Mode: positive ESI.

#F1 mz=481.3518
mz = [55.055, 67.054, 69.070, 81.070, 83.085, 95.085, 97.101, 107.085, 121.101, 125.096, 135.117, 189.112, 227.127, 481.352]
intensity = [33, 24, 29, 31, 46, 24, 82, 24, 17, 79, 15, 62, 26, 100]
Ion formula probably C28H49O6+. RT 9.8 min.
Peaks: 481.352 C28H49O6+ precursor | 227.127 C12H19O4+ | 189.112 C9H17O4+ | 135.117 C10H15+ | 125.096 C8H13O+ | 121.101 C9H13+ | 107.085 C8H11+ | 97.101 C7H13+ | 95.085 C7H11+ | 83.085 C6H11+ | 81.070 C6H9+ | 69.070 C5H9+ | 67.054 C5H7+ | 55.055 C4H7+

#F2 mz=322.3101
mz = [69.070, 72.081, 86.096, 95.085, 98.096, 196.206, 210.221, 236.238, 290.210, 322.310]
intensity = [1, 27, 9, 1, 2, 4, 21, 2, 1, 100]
Composition C21H40NO+; not identified further. RT 9.7 min.
Peaks: 322.310 C21H40NO+ precursor | 236.238 C16H30N+ loss of C5H10O | 210.221 C14H28N+ | 196.206 C13H26N+ | 98.096 C6H12N+ | 95.085 C7H11+ | 86.096 C5H12N+ | 72.081 C4H10N+ | 69.070 C5H9+

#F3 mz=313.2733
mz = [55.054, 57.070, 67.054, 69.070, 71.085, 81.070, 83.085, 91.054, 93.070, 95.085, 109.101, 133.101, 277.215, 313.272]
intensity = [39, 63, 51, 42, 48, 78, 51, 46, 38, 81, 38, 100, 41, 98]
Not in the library, but it fragments like FA 18:1 offset by +30.0106 = +CH2O. 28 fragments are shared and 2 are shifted. Likely C19H36O3, observed as [M+H]+. Treat the relationship as a lead only. RT 9.7 min.
Peaks: 313.272 C19H37O3+ precursor | 133.101 C10H13+ | 109.101 C8H13+ | 95.085 C7H11+ | 93.070 C7H9+ | 91.054 C7H7+ | 83.085 C6H11+ | 81.070 C6H9+ | 71.085 C5H11+ | 69.070 C5H9+ | 67.054 C5H7+ | 57.070 C4H9+ | 55.054 C4H7+

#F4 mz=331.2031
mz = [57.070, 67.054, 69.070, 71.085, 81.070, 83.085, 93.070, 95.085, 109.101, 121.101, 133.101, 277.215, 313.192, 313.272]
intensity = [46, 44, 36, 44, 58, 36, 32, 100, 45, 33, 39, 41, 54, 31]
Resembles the [M+H]+ spectrum of FA 18:2;O (m/z 297.2424); the precursor differs by +Cl -H. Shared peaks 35, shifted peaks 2. Ion C18H32ClO3+, neutral C18H31ClO3. Likely change: a chlorinated form. The scaffold is a hypothesis. RT 9.7 min.
Peaks: 313.192 C18H30ClO2+ loss of H2O | 133.101 C10H13+ | 121.101 C9H13+ | 109.101 C8H13+ | 95.085 C7H11+ | 93.070 C7H9+ | 83.085 C6H11+ | 81.070 C6H9+ | 71.085 C5H11+ | 69.070 C5H9+ | 67.054 C5H7+ | 57.070 C4H9+

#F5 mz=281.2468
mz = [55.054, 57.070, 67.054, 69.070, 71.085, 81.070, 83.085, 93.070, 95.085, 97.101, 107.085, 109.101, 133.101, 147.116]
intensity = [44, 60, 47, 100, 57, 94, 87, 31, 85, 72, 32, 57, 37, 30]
Composition C18H33O2+; not identified further. Likely class: Fatty Acyls. RT 9.7 min.
Peaks: 147.116 C11H15+ | 133.101 C10H13+ | 109.101 C8H13+ | 107.085 C8H11+ | 97.101 C7H13+ | 95.085 C7H11+ | 93.070 C7H9+ | 83.085 C6H11+ | 81.070 C6H9+ | 71.085 C5H11+ | 69.070 C5H9+ | 67.054 C5H7+ | 57.070 C4H9+ | 55.054 C4H7+

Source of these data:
Source given for the study: environmental samples
Material: algae extract
Method: laboratory 16
Extract: PPL solid-phase extraction
Dataset: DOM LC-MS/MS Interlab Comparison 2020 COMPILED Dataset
